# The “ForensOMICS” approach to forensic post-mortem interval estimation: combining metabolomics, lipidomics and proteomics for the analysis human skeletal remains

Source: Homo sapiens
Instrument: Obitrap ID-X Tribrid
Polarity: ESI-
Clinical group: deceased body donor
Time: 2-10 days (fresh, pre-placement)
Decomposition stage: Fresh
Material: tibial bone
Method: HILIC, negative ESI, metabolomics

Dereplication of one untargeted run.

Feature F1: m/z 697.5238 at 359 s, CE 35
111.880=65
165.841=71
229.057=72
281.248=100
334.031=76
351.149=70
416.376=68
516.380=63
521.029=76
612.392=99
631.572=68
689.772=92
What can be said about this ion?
Unknown.

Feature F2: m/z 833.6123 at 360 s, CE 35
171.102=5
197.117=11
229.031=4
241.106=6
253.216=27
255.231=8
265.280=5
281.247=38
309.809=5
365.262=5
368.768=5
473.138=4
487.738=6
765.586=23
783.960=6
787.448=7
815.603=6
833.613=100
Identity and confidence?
Unassigned.

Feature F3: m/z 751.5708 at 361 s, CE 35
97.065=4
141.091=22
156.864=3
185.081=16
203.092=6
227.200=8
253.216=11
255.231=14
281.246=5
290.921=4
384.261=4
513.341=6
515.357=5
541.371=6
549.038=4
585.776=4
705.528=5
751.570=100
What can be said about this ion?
Fragments: 185.081 C9H13O4-, 141.091 C8H13O2-. Ion formula probably C44H79O9-.

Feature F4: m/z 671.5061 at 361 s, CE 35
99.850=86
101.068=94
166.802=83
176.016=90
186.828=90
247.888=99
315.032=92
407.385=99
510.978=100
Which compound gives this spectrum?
Unassigned.

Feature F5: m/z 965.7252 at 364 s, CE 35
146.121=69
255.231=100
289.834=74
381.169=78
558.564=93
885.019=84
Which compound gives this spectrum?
Unknown.

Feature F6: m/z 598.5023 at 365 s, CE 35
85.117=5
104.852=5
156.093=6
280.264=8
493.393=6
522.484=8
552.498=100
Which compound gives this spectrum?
Assigned ions: 552.498 C34H66NO4-, 280.264 C18H34NO-. Ion formula C35H68NO6-; adduct and structure open.

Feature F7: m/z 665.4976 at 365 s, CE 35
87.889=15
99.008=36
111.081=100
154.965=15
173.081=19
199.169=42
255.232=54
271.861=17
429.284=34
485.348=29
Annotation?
Fragment formulas: 255.232 C16H31O2-, 199.169 C12H23O2-, 111.081 C7H11O-. Ion formula probably C39H69O8-.

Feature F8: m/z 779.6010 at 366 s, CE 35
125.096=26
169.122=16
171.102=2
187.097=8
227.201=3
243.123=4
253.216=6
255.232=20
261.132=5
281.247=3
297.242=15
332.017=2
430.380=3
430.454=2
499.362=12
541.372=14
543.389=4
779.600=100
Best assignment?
Fragment formulas: 255.232 C16H31O2-, 125.096 C8H13O-. C46H83O9-; most likely C46H84O9 as [M-H]-. No structure assigned.

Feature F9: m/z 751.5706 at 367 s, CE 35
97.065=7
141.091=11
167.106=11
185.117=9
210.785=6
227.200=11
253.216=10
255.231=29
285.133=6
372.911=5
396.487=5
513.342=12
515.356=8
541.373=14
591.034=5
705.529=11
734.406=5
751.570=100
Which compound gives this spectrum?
Main product ions: 541.373 C30H53O8-, 255.231 C16H31O2-. The ion is best explained as C44H79O9-.

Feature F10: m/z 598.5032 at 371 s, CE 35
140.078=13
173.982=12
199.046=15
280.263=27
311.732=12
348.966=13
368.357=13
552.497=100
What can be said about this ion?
Fragments: 552.497 C34H66NO4-, 280.263 C18H34NO-. Ion formula C35H68NO6-; adduct and structure open.

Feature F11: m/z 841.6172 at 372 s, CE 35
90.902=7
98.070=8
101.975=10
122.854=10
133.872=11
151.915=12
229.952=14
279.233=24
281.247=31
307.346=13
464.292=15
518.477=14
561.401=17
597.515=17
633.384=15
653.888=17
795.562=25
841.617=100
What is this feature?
Unassigned.

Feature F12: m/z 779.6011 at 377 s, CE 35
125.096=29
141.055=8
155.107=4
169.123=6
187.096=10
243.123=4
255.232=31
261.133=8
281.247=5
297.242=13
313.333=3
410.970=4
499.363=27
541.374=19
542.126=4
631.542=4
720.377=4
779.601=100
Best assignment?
Main product ions: 297.242 C18H33O3-, 255.232 C16H31O2-, 125.096 C8H13O-. C46H83O9-; most likely C46H84O9 as [M-H]-. No structure assigned.

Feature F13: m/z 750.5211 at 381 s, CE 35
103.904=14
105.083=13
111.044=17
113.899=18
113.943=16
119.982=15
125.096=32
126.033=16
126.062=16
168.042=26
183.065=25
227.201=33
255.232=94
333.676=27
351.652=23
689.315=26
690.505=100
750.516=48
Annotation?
Unknown.

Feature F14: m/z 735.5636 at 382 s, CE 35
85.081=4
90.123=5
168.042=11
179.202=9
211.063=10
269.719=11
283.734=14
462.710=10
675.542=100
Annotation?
Fragment formulas: 675.542 C37H76N2O6P-, 168.042 C4H11NO4P-. Lipid: SM 33:0;O2 (C38H79N2O6P, [M+HCOO]-).

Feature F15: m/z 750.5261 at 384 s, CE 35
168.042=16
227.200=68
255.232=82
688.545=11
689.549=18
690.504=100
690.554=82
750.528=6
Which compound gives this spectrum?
Fragment formulas: 690.504 C37H73NO8P-, 255.232 C16H31O2-. Fragments are those of a phosphatidylcholine. Mass fits PC 14:0_16:0, C38H76NO8P, as [M+HCOO]-.

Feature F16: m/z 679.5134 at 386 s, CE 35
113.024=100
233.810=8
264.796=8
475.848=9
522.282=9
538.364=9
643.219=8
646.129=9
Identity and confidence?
Ion formula C40H71O8-; adduct and structure open.

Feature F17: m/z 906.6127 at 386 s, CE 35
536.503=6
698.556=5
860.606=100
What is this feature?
Main product ions: 860.606 C46H86NO13-, 698.556 C40H76NO8-, 536.503 C34H66NO3-. Ion formula C47H88NO15-; adduct and structure open. Likely class: Sphingolipids.

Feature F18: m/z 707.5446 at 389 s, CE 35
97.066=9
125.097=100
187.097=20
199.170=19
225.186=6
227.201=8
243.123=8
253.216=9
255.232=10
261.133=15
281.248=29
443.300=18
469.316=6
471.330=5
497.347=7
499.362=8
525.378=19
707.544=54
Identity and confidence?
Ion formula C42H75O8-; adduct and structure open. Likely class: Glycerolipids.

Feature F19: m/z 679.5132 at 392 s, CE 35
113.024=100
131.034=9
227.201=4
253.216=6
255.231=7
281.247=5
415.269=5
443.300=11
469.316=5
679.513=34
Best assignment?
Fragment formulas: 443.300 C24H43O7-, 281.247 C18H33O2-, 255.231 C16H31O2-, 253.216 C16H29O2-, 131.034 C5H7O4-, 113.024 C5H5O3-. Ion formula C40H71O8-; adduct and structure open. Likely class: Glycerolipids.

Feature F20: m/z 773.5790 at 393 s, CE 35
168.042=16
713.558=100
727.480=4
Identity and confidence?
Peaks explained: 713.558 C40H78N2O6P-, 168.042 C4H11NO4P-. Fragments are those of a sphingomyelin. Mass fits SM 36:2;O2, C41H81N2O6P, as [M+HCOO]-.

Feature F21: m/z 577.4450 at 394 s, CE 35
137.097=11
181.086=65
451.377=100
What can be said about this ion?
Fragment formulas: 451.377 C28H51O4-, 181.086 C10H13O3-, 137.097 C9H13O-. Formula C35H62O6 ([M-H]-), rings plus double bonds: 5. No structure assigned.

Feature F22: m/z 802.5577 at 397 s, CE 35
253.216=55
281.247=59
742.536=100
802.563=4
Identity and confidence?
Fragment formulas: 742.536 C41H77NO8P-, 281.247 C18H33O2-, 253.216 C16H29O2-. Head-group and chain ions give phosphatidylcholine: PC 16:1_18:1, C42H80NO8P, [M+HCOO]-.

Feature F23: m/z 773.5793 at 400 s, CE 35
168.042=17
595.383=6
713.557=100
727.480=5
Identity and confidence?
Fragment formulas: 713.557 C40H78N2O6P-, 168.042 C4H11NO4P-. SM 36:2;O2, C41H81N2O6P, [M+HCOO]-; sphingomyelin by its class-specific fragments.

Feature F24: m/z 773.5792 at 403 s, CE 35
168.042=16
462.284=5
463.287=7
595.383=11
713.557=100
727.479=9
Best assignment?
Fragments: 713.557 C40H78N2O6P-, 168.042 C4H11NO4P-. sphingomyelin; SM 36:2;O2; C41H81N2O6P; [M+HCOO]-.

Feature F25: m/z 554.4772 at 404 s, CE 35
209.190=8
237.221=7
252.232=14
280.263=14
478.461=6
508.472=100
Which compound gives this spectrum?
Assigned ions: 508.472 C32H62NO3-, 252.232 C16H30NO-. Ion formula C33H64NO5-; adduct and structure open. Likely class: Sphingolipids.

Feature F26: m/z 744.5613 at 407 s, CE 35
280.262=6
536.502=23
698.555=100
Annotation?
Main product ions: 698.555 C40H76NO8-, 536.502 C34H66NO3-, 280.262 C18H34NO-. Ion formula C41H78NO10-; adduct and structure open. Likely class: Sphingolipids.

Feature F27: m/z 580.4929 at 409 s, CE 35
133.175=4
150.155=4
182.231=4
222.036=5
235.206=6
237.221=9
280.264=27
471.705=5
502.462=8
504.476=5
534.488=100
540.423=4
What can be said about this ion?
Main product ions: 534.488 C34H64NO3-, 280.264 C18H34NO-, 237.221 C16H29O-. Ion formula C35H66NO5-; adduct and structure open. Likely class: Fatty Acyls.

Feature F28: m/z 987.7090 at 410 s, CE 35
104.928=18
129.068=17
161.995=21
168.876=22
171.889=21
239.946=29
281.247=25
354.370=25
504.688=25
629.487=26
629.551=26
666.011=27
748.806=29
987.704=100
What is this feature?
No confident match or formula.

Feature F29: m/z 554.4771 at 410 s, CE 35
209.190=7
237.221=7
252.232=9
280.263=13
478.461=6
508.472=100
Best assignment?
Ion formula C33H64NO5-; adduct and structure open. Likely class: Sphingolipids.
